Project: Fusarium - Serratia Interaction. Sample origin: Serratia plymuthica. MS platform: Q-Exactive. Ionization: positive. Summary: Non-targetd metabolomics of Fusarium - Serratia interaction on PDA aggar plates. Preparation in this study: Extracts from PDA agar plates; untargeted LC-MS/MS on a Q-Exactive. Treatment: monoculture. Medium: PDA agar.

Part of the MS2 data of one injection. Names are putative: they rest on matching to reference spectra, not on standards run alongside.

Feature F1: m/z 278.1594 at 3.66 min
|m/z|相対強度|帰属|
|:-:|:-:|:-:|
|97.0285|641|C5H5O2+ loss of C7H19NO4|
|99.0442|100|C5H7O2+ loss of C7H17NO4|
|101.0598|259|C5H9O2+ loss of C7H15NO4|
|111.0440|139|C6H7O2+ loss of C6H17NO4|
|115.0391|128|C5H7O3+ loss of C7H17NO3|
|118.0861|307|C5H12NO2+ loss of C7H12O4|
|129.0546|836|C6H9O3+ loss of C6H15NO3|
|140.1066|73|C8H14NO+ loss of C4H10O5|
|144.1018|207|C7H14NO2+ loss of C5H10O4|
|146.0444|146|C5H8NO4+ loss of C7H16O2|
|158.0450|250||
|182.1175|118|C10H16NO2+ loss of C2H8O4|
|186.1125|197|C9H16NO3+ loss of C3H8O3|
|200.1281|134|C10H18NO3+ loss of C2H6O3|
|201.0949|80||
|214.1075|1000|C10H16NO4+ loss of C2H8O2|
|218.1392|83|C10H20NO4+ loss of C2H4O2|
|232.1190|314|C10H18NO5+ loss of C2H6O|
|232.1542|700|C11H22NO4+ loss of CH2O2|
|243.0862|830||
|260.1133|105||
|278.1606|521|precursor|
Annotation?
Composition C12H24NO6+; not identified further. This ion alone may not settle the call. Estimated probability 0.94.

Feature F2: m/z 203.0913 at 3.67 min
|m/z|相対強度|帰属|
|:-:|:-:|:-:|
|83.0493|120|C5H7O+ loss of C4H8O4|
|87.0442|62|C4H7O2+ loss of C5H8O3|
|101.0597|138|C5H9O2+ loss of C4H6O3|
|111.0440|207|C6H7O2+ loss of C3H8O3|
|113.0232|23||
|113.0597|40|C6H9O2+ loss of C3H6O3|
|125.0597|20||
|129.0546|357|C6H9O3+ loss of C3H6O2|
|131.0340|40||
|143.0703|1000|C7H11O3+ loss of C2H4O2|
|157.0859|35||
|167.0704|29||
|185.0808|416|C9H13O4+ loss of H2O|
|203.0923|32|precursor|
Best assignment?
Composition C9H15O5+; not identified further. Estimated probability 1.00.

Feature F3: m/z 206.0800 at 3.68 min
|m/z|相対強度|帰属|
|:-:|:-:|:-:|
|116.0527|36||
|122.0237|266|C6H4NO2+ loss of C5H8O|
|160.0759|118|C10H10NO+ loss of CH2O2|
|188.0706|1000|C11H10NO2+ loss of H2O|
|206.0812|732|precursor|
Identity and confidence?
Likely formula C11H11NO3 ([M+H]+, ion C11H12NO3+). Estimated probability 0.93.
Ranked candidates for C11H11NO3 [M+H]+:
C#CCCC(=O)Nc1c(O)cccc1O (in silico) (0.14)
3-[(4-hydroxyanilino)methylidene]oxolan-2-one, O=C1OCCC1=CNc1ccc(O)cc1 (0.05)
not listed (0.81)

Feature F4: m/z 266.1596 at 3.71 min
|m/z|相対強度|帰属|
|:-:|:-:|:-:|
|85.0286|36||
|86.0966|36||
|97.0284|44|C5H5O2+ loss of C6H19NO4|
|99.0440|38||
|102.0550|1000|C4H8NO2+ loss of C7H16O4|
|103.0391|36||
|111.0442|52|C6H7O2+ loss of C5H17NO4|
|129.0547|260|C6H9O3+ loss of C5H15NO3|
|130.1226|148|C7H16NO+ loss of C4H8O5|
|150.0775|111||
|158.1177|600|C8H16NO2+ loss of C3H8O4|
|225.0735|100||
|231.0867|78||
|248.1495|166|C11H22NO5+ loss of H2O|
Identity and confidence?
Composition C11H24NO6+; not identified further. Estimated probability 0.94.

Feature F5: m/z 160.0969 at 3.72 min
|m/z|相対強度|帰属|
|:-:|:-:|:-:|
|86.0601|1000|C4H8NO+ loss of C3H6O2|
|90.9477|49||
|101.0597|171|C5H9O2+ loss of C2H5NO|
|113.9637|227||
|114.0914|314||
|118.0862|265|C5H12NO2+ loss of C2H2O|
|128.0706|20|C6H10NO2+ loss of CH4O|
|131.9743|87||
|141.9588|22||
Annotation?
Level 3: C7H13NO3 | [M+H]+ | C2:0 N-Acyl 5-aminovaleric acid or isomer | CC(=O)NCCCCC(=O)O. Belongs to Fatty Acyls.

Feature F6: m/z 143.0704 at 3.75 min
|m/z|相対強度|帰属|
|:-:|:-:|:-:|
|79.0181|89|C5H3O+ loss of C2H8O2|
|83.0493|1000|C5H7O+ loss of C2H4O2|
|88.0232|36||
|101.0598|351|C5H9O2+ loss of C2H2O|
|111.0441|734|C6H7O2+ loss of CH4O|
|143.0703|436|precursor|
Identity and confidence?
Composition C7H11O3+; not identified further. Estimated probability 1.00.

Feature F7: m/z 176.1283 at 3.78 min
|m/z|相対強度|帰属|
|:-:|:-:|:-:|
|84.0445|85|C4H6NO+ loss of C4H12O2|
|85.0285|42|C4H5O2+ loss of C4H13NO|
|97.0074|32||
|99.0439|30||
|102.0550|1000|C4H8NO2+ loss of C4H10O|
|106.9920|49||
|113.0597|64|C6H9O2+ loss of C2H9NO|
|118.0861|37||
|125.0026|141||
|127.0387|29||
|130.1227|705|C7H16NO+ loss of CH2O2|
|158.0031|32||
|159.0659|78||
|176.1283|291|precursor|
Identity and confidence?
Likely formula C8H17NO3 ([M+H]+, ion C8H18NO3+). Likely class: Carboxylic acids and derivatives. Estimated probability 0.98.

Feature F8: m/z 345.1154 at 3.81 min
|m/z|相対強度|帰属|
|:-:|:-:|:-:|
|97.0287|9|C5H5O2+|
|169.0475|24|C6H10NaO4+ loss of C7H12O5|
|183.0628|118|C7H12NaO4+ loss of C6H10O5|
|185.0421|53|C6H10NaO5+ loss of C7H12O4|
|199.0571|9|C7H12NaO5+ loss of C6H10O4|
|203.0524|5|C6H12NaO6+ loss of C7H10O3|
|313.0885|116|C12H18NaO8+ loss of CH4O|
|327.1049|77|C13H20NaO8+ loss of H2O|
|345.1158|1000|precursor|
Best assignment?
Likely formula C13H22O9 ([M+Na]+, ion C13H22NaO9+). Estimated probability 0.94.

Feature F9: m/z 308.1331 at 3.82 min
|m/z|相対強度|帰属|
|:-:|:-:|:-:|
|81.0336|58|C5H5O+|
|83.0494|73|C5H7O+|
|86.0964|74||
|97.0284|131|C5H5O2+|
|99.0440|97|C5H7O2+|
|105.0367|48||
|109.0282|49|C6H5O2+ loss of C6H17NO6|
|111.0440|155|C6H7O2+ loss of C6H15NO6|
|117.0545|103|C5H9O3+ loss of C7H13NO5|
|126.0547|58||
|127.0389|279|C6H7O3+ loss of C6H15NO5|
|129.0545|1000|C6H9O3+ loss of C6H13NO5|
|138.0552|173||
|144.0656|57||
|145.0493|79|C6H9O4+ loss of C6H13NO4|
|168.0657|59|C8H10NO3+ loss of C4H12O5|
|172.1330|56|C9H18NO2+ loss of C3H4O6|
|186.0763|45|C8H12NO4+ loss of C4H10O4|
|195.1127|146||
|255.0858|95|C12H15O6+ loss of 2 H2O + NH3|
|272.1490|74||
|273.0968|132|C12H17O7+ loss of H2O + NH3|
Identity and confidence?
Composition C12H22NO8+; not identified further. Estimated probability 0.99.

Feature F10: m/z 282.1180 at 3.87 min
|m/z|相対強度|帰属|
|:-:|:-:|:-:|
|85.0285|161|C4H5O2+ loss of C6H15NO6|
|101.0598|196|C5H9O2+ loss of C5H11NO6|
|113.0234|286|C5H5O3+ loss of C5H15NO5|
|119.0340|86|C4H7O4+ loss of C6H13NO4|
|129.0183|449|C5H5O4+ loss of C5H15NO4|
|139.0026|74||
|141.0546|56|C7H9O3+ loss of C3H11NO5|
|143.0341|56|C6H7O4+ loss of C4H13NO4|
|147.0289|215|C5H7O5+ loss of C5H13NO3|
|155.0700|44|C8H11O3+ loss of C2H9NO5|
|157.0139|108||
|159.0655|243|C7H11O4+ loss of C3H9NO4|
|175.0243|108||
|175.0605|23||
|182.0792|44||
|185.0809|1000|C9H13O4+ loss of CH7NO4|
|191.0915|140|C8H15O5+ loss of C2H5NO3|
|193.0336|49|C6H9O7+ loss of C4H11NO|
|219.0867|299|C9H15O6+ loss of CH5NO2|
|229.0709|310|C10H13O6+ loss of 2 H2O + NH3|
|247.0815|393|C10H15O7+ loss of H2O + NH3|
|282.1171|81|precursor|
What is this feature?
Likely formula C10H16O8 ([M+NH4]+, ion C10H20NO8+). Estimated probability 0.95.

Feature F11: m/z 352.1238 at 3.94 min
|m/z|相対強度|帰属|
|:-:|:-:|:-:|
|83.0492|44|C5H7O+|
|111.0076|87|C5H3O3+|
|111.0441|297|C6H7O2+|
|115.0392|37||
|127.0394|45|C6H7O3+|
|129.0182|126|C5H5O4+|
|129.0546|1000|C6H9O3+|
|139.0026|34||
|141.0181|38||
|143.0338|169|C6H7O4+|
|159.0290|36||
|171.0289|405|C7H7O5+ loss of C6H15NO5|
|183.0652|66|C9H11O4+ loss of C4H11NO6|
|189.0394|231|C7H9O6+ loss of C6H13NO4|
|199.0600|88|C9H11O5+ loss of C4H11NO5|
|201.0755|40||
|229.0708|58|C10H13O6+ loss of C3H9NO4|
|239.0542|43|C11H11O6+ loss of C2H11NO4|
|243.0858|59|C11H15O6+ loss of C2H7NO4|
|257.0653|37||
|299.0761|170|C13H15O8+ loss of 2 H2O + NH3|
|317.0867|251|C13H17O9+ loss of H2O + NH3|
What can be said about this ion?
Composition C13H22NO10+; not identified further. Estimated probability 0.99.

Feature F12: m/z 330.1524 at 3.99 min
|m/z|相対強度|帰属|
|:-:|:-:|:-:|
|120.0656|26|C4H10NO3+|
|143.0315|171|C4H8NaO4+ loss of C9H17NO3|
|168.0995|76|C7H15NNaO2+ loss of C6H10O5|
|178.0841|29|C8H13NNaO2+ loss of C5H12O5|
|180.0996|9||
|183.1123|8||
|201.0607|15||
|210.1101|373|C9H17NNaO3+ loss of C4H8O4|
|211.1442|15||
|240.1199|53|C10H19NNaO4+ loss of C3H6O3|
|261.0539|8||
|288.9992|15||
|294.1313|40||
|330.1524|1000|precursor|
Which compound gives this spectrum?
Likely formula C13H25NO7 ([M+Na]+, ion C13H25NNaO7+). Estimated probability 0.98.
